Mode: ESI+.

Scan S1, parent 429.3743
67.0589; 31
69.0705; 52 = C5H9+
81.0705; 89 = C6H9+
95.0866; 70 = C7H11+
110.0644; 37
135.1165; 42 = C10H15+
175.1112; 56 = C12H15O+
393.3488; 69
411.3625; 151 = C29H47O+ loss of H2O
429.3727; 1000 = precursor
Best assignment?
The ion is C29H49O2+. Likely class: Steroids and steroid derivatives. Estimated probability 0.95. Retention time: 82.5 min.

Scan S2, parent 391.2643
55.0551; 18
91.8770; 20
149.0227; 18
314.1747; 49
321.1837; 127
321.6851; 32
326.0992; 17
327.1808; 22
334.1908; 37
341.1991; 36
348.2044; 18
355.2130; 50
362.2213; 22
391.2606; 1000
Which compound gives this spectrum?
Unknown. Retention time: 82.8 min.

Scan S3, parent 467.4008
80.0504; 30
91.8771; 41
108.0452; 28
176.1435; 36
218.1900; 114 = C15H24N+
220.2061; 39
221.0132; 21
246.1849; 237 = C16H24NO+
248.2008; 1000 = C16H26NO+
467.4001; 666 = precursor
Annotation?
Best formula C31H50N2O as [M+H]+; not identified further. Retention time: 84.4 min.

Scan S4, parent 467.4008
80.0502; 46 = C5H6N+
115.0601; 22
162.1274; 39
218.1902; 124 = C15H24N+
220.2059; 55 = C15H26N+
246.1851; 327 = C16H24NO+
247.0482; 21
248.2007; 1000 = C16H26NO+
467.4005; 564 = precursor
Which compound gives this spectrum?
Ion C31H51N2O+; neutral C31H50N2O, RDBE 8; structure open. Retention time: 84.4 min.

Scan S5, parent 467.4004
80.0502; 82 = C5H6N+
91.8839; 22
108.0448; 31
134.0961; 21
162.1282; 25
176.1428; 31
218.1905; 102 = C15H24N+
220.2067; 71 = C15H26N+
246.1851; 225 = C16H24NO+
248.2007; 1000 = C16H26NO+
467.3995; 387 = precursor
Annotation?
Formula only (level 4): C31H50N2O, [M+H]+. Retention time: 84.5 min.

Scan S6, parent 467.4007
80.0502; 72 = C5H6N+
162.1274; 32
218.1900; 101 = C15H24N+
220.2056; 40
246.1854; 203 = C16H24NO+
248.2007; 1000 = C16H26NO+
467.3996; 671 = precursor
Identity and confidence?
Best formula C31H50N2O as [M+H]+; not identified further. Retention time: 84.6 min.

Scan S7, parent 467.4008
80.0502; 76 = C5H6N+
108.0445; 24
162.1281; 35
176.1435; 25
218.1905; 117 = C15H24N+
220.2053; 56 = C15H26N+
246.1853; 191 = C16H24NO+
248.2008; 1000 = C16H26NO+
467.4002; 389 = precursor
What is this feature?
Formula C31H50N2O ([M+H]+), rings plus double bonds: 8. No structure assigned. Retention time: 84.6 min.

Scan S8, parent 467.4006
80.0503; 42 = C5H6N+
162.1274; 33
218.1904; 79 = C15H24N+
220.2059; 42 = C15H26N+
246.1853; 219 = C16H24NO+
248.2008; 1000 = C16H26NO+
467.4001; 769 = precursor
Which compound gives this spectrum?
Best formula C31H50N2O as [M+H]+; not identified further. Retention time: 84.6 min.

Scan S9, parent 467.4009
80.0502; 60 = C5H6N+
108.0450; 22
162.1276; 34
176.1436; 20
218.1900; 81 = C15H24N+
220.2063; 42 = C15H26N+
246.1851; 219 = C16H24NO+
248.2007; 1000 = C16H26NO+
467.3997; 629 = precursor
Which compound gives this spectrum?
Best formula C31H50N2O as [M+H]+; not identified further. Retention time: 84.7 min.

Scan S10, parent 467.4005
80.0501; 83 = C5H6N+
91.8774; 66
121.0216; 29
162.1277; 44 = C11H16N+
218.1908; 107 = C15H24N+
220.2053; 46 = C15H26N+
246.1853; 224 = C16H24NO+
248.2007; 1000 = C16H26NO+
415.1663; 41
467.4000; 528 = precursor
Best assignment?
Best formula C31H50N2O as [M+H]+; not identified further. Retention time: 84.8 min.

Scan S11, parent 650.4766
57.0708; 164 = C4H9+
69.0706; 82 = C5H9+
71.0863; 139 = C5H11+
81.0708; 178 = C6H9+
83.0861; 114 = C6H11+
85.1020; 95 = C6H13+
91.8774; 106
95.0862; 250 = C7H11+
97.1016; 226 = C7H13+
109.1015; 202 = C8H13+
111.1173; 103 = C8H15+
137.1328; 108 = C10H17+
323.7688; 71
509.4564; 1000 = C32H61O4+
Which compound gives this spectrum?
Level 3: PE 29:0 | C34H68NO8P | [M+H]+. Retention time: 85.1 min.

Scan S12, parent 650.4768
57.0708; 199 = C4H9+
67.0552; 77 = C5H7+
69.0708; 196 = C5H9+
71.0865; 232 = C5H11+
81.0705; 218 = C6H9+
83.0862; 160 = C6H11+
85.1018; 135 = C6H13+
95.0860; 382 = C7H11+
97.1017; 307 = C7H13+
109.1015; 160 = C8H13+
111.1170; 178 = C8H15+
123.1172; 187 = C9H15+
137.1322; 115 = C10H17+
509.4570; 1000 = C32H61O4+
What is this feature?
Lipid: PE 29:0 (C34H68NO8P, [M+H]+). Sum composition; the individual chains are not resolved. Retention time: 85.1 min.

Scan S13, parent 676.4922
57.0707; 81 = C4H9+
69.0709; 136 = C5H9+
71.0864; 74 = C5H11+
80.1098; 64
81.0708; 215 = C6H9+
91.8831; 140
95.0862; 204 = C7H11+
97.1018; 210 = C7H13+
109.1022; 115 = C8H13+
123.1169; 124 = C9H15+
137.1311; 82
300.1927; 64 = C12H31NO5P+
450.8258; 74
535.4713; 1000 = C34H63O4+
Best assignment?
Level 3: PE 31:1 | C36H70NO8P | [M+H]+. Retention time: 85.2 min.

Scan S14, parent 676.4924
57.0708; 128 = C4H9+
69.0708; 88 = C5H9+
71.0863; 102 = C5H11+
81.0706; 155 = C6H9+
83.0861; 126 = C6H11+
91.8774; 62
95.0860; 167 = C7H11+
97.1019; 139 = C7H13+
109.1013; 116 = C8H13+
111.1171; 90 = C8H15+
123.1169; 111 = C9H15+
135.1163; 67 = C10H15+
137.1326; 62 = C10H17+
535.4709; 1000 = C34H63O4+
Identity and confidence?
PE 31:1, C36H70NO8P, [M+H]+; phosphatidylethanolamine by its class-specific fragments. Only the total of carbons and double bonds is known. Retention time: 85.3 min.

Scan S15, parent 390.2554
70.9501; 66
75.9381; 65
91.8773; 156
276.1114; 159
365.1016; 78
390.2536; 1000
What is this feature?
Unknown. Retention time: 85.5 min.

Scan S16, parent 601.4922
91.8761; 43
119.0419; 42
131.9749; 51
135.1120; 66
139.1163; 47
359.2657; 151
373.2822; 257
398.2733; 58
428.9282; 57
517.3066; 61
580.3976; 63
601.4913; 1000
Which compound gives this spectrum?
Unknown. Retention time: 86.2 min.

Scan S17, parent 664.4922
57.0711; 165
69.0709; 158 = C5H9+
71.0866; 214 = C5H11+
81.0706; 287 = C6H9+
85.1021; 129 = C6H13+
95.0862; 280 = C7H11+
97.1019; 207 = C7H13+
109.1018; 205 = C8H13+
111.1175; 122 = C8H15+
123.1175; 201 = C9H15+
125.1328; 127 = C9H17+
137.1329; 108 = C10H17+
151.1484; 123 = C11H19+
523.4726; 1000 = C33H63O4+
What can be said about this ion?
phosphatidylethanolamine; PE 30:0; C35H70NO8P; [M+H]+. Retention time: 86.8 min.

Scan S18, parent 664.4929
57.0710; 219
69.0710; 157 = C5H9+
71.0865; 180 = C5H11+
81.0708; 236 = C6H9+
83.0865; 172 = C6H11+
85.1021; 122 = C6H13+
95.0863; 235 = C7H11+
97.1017; 175 = C7H13+
109.1020; 240 = C8H13+
111.1172; 167 = C8H15+
123.1174; 151 = C9H15+
137.1329; 87 = C10H17+
268.2630; 132 = C17H34NO+
523.4719; 1000 = C33H63O4+
Best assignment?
Fragments are those of a phosphatidylethanolamine. Mass fits PE 30:0, C35H70NO8P, as [M+H]+. Retention time: 86.8 min.

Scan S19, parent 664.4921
57.0709; 454 = C4H9+
69.0707; 291 = C5H9+
71.0865; 318 = C5H11+
81.0706; 486 = C6H9+
83.0864; 360 = C6H11+
85.1017; 227 = C6H13+
95.0861; 574 = C7H11+
97.1017; 185 = C7H13+
109.1014; 367 = C8H13+
111.1170; 241 = C8H15+
123.1168; 220 = C9H15+
137.1326; 139 = C10H17+
268.2639; 152 = C17H34NO+
523.4717; 1000 = C33H63O4+
Annotation?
Fragments are those of a phosphatidylethanolamine. Mass fits PE 30:0, C35H70NO8P, as [M+H]+. Sum composition; the individual chains are not resolved. Retention time: 86.8 min.

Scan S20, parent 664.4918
57.0709; 226 = C4H9+
69.0708; 181 = C5H9+
71.0864; 168 = C5H11+
81.0706; 189 = C6H9+
83.0863; 182 = C6H11+
85.1021; 110 = C6H13+
95.0863; 296 = C7H11+
97.1015; 160 = C7H13+
109.1016; 190 = C8H13+
111.1172; 135 = C8H15+
123.1174; 142 = C9H15+
137.1324; 87 = C10H17+
299.2578; 92 = C18H35O3+
523.4716; 1000 = C33H63O4+
Identity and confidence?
PE 30:0, C35H70NO8P, [M+H]+; phosphatidylethanolamine by its class-specific fragments. Retention time: 86.9 min.

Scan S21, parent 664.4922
57.0709; 272 = C4H9+
67.0550; 110 = C5H7+
69.0707; 198 = C5H9+
71.0864; 198 = C5H11+
81.0705; 292 = C6H9+
83.0863; 229 = C6H11+
85.1019; 147 = C6H13+
95.0861; 357 = C7H11+
97.1017; 180 = C7H13+
109.1015; 208 = C8H13+
111.1173; 182 = C8H15+
123.1173; 185 = C9H15+
137.1322; 107 = C10H17+
523.4721; 1000 = C33H63O4+
Which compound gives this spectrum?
Fragments are those of a phosphatidylethanolamine. Mass fits PE 30:0, C35H70NO8P, as [M+H]+. Retention time: 86.9 min.

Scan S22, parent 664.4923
57.0709; 255 = C4H9+
67.0551; 75 = C5H7+
69.0706; 197 = C5H9+
71.0863; 189 = C5H11+
81.0705; 258 = C6H9+
83.0861; 158 = C6H11+
85.1017; 121 = C6H13+
95.0862; 266 = C7H11+
97.1016; 160 = C7H13+
109.1016; 195 = C8H13+
111.1171; 126 = C8H15+
123.1171; 147 = C9H15+
137.1326; 99 = C10H17+
523.4716; 1000 = C33H63O4+
Which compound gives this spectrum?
[M+H]+ of PE 30:0, C35H70NO8P (rule-based lipid annotation). Sum composition; the individual chains are not resolved. Retention time: 86.9 min.

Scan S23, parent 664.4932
57.0708; 153 = C4H9+
69.0708; 135 = C5H9+
71.0864; 108 = C5H11+
81.0707; 170 = C6H9+
83.0864; 130 = C6H11+
85.1018; 87 = C6H13+
95.0861; 210 = C7H11+
97.1015; 121 = C7H13+
109.1017; 139 = C8H13+
111.1170; 127 = C8H15+
123.1171; 119 = C9H15+
137.1322; 87 = C10H17+
299.2575; 74 = C18H35O3+
523.4723; 1000 = C33H63O4+
Best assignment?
PE 30:0, C35H70NO8P, [M+H]+; phosphatidylethanolamine by its class-specific fragments. Retention time: 87.0 min.

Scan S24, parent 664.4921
57.0709; 283 = C4H9+
69.0707; 226 = C5H9+
71.0864; 252 = C5H11+
81.0707; 298 = C6H9+
83.0863; 234 = C6H11+
85.1017; 169 = C6H13+
95.0860; 392 = C7H11+
97.1017; 195 = C7H13+
109.1015; 268 = C8H13+
111.1170; 178 = C8H15+
123.1172; 184 = C9H15+
137.1323; 137 = C10H17+
299.2576; 91 = C18H35O3+
523.4724; 1000 = C33H63O4+
What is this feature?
Fragments are those of a phosphatidylethanolamine. Mass fits PE 30:0, C35H70NO8P, as [M+H]+. Retention time: 87.0 min.

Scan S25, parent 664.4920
57.0709; 223 = C4H9+
67.0551; 76 = C5H7+
69.0707; 186 = C5H9+
71.0863; 197 = C5H11+
81.0706; 242 = C6H9+
83.0862; 188 = C6H11+
85.1019; 126 = C6H13+
95.0861; 318 = C7H11+
97.1017; 199 = C7H13+
109.1016; 202 = C8H13+
111.1171; 144 = C8H15+
123.1170; 156 = C9H15+
137.1324; 107 = C10H17+
523.4721; 1000 = C33H63O4+
What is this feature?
phosphatidylethanolamine; PE 30:0; C35H70NO8P; [M+H]+. Retention time: 87.0 min.

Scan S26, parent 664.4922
57.0709; 147 = C4H9+
67.0551; 46 = C5H7+
69.0707; 106 = C5H9+
71.0864; 95 = C5H11+
81.0706; 151 = C6H9+
83.0862; 127 = C6H11+
85.1019; 81 = C6H13+
95.0861; 197 = C7H11+
97.1017; 133 = C7H13+
109.1016; 148 = C8H13+
111.1172; 107 = C8H15+
123.1168; 115 = C9H15+
137.1324; 76 = C10H17+
523.4725; 1000 = C33H63O4+
Annotation?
Fragments are those of a phosphatidylethanolamine. Mass fits PE 30:0, C35H70NO8P, as [M+H]+. Sum composition; the individual chains are not resolved. Retention time: 87.1 min.

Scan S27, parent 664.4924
57.0709; 229 = C4H9+
67.0551; 89 = C5H7+
69.0708; 177 = C5H9+
71.0864; 183 = C5H11+
81.0706; 242 = C6H9+
83.0862; 206 = C6H11+
85.1019; 141 = C6H13+
95.0861; 341 = C7H11+
97.1016; 183 = C7H13+
109.1015; 210 = C8H13+
111.1171; 152 = C8H15+
123.1172; 168 = C9H15+
137.1324; 105 = C10H17+
523.4722; 1000 = C33H63O4+
What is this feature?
PE 30:0, C35H70NO8P, [M+H]+; phosphatidylethanolamine by its class-specific fragments. Sum composition; the individual chains are not resolved. Retention time: 87.1 min.

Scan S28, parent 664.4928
57.0709; 184 = C4H9+
67.0551; 59 = C5H7+
69.0709; 115 = C5H9+
71.0863; 155 = C5H11+
81.0706; 160 = C6H9+
83.0863; 156 = C6H11+
85.1019; 121 = C6H13+
95.0861; 270 = C7H11+
97.1016; 154 = C7H13+
109.1017; 166 = C8H13+
111.1172; 142 = C8H15+
123.1168; 133 = C9H15+
137.1326; 89 = C10H17+
523.4721; 1000 = C33H63O4+
Annotation?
PE 30:0, C35H70NO8P, [M+H]+; phosphatidylethanolamine by its class-specific fragments. Retention time: 87.1 min.

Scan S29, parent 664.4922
57.0708; 316 = C4H9+
69.0706; 162 = C5H9+
71.0864; 243 = C5H11+
81.0705; 234 = C6H9+
83.0861; 190 = C6H11+
85.1019; 154 = C6H13+
95.0860; 371 = C7H11+
97.1016; 152 = C7H13+
109.1018; 225 = C8H13+
111.1172; 157 = C8H15+
123.1168; 151 = C9H15+
137.1324; 70 = C10H17+
299.2586; 71 = C18H35O3+
523.4716; 1000 = C33H63O4+
What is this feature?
phosphatidylethanolamine; PE 30:0; C35H70NO8P; [M+H]+. Retention time: 87.1 min.

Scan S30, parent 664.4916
57.0709; 623 = C4H9+
67.0552; 210 = C5H7+
69.0707; 398 = C5H9+
71.0864; 552 = C5H11+
81.0706; 642 = C6H9+
83.0864; 413 = C6H11+
85.1018; 360 = C6H13+
95.0861; 752 = C7H11+
97.1017; 394 = C7H13+
109.1016; 446 = C8H13+
111.1171; 288 = C8H15+
123.1169; 363 = C9H15+
137.1326; 250 = C10H17+
523.4728; 1000 = C33H63O4+
What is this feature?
Level 3: PE 30:0 | C35H70NO8P | [M+H]+. Retention time: 87.2 min.

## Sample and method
Organism or sample type: Streptomyces coelicolor
Instrument: Diones UltiMate 3000
Study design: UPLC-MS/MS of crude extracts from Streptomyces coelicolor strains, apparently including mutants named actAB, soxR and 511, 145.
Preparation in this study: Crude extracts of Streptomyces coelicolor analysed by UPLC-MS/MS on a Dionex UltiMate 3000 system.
Dataset: Streptomyces data August 2019
Repository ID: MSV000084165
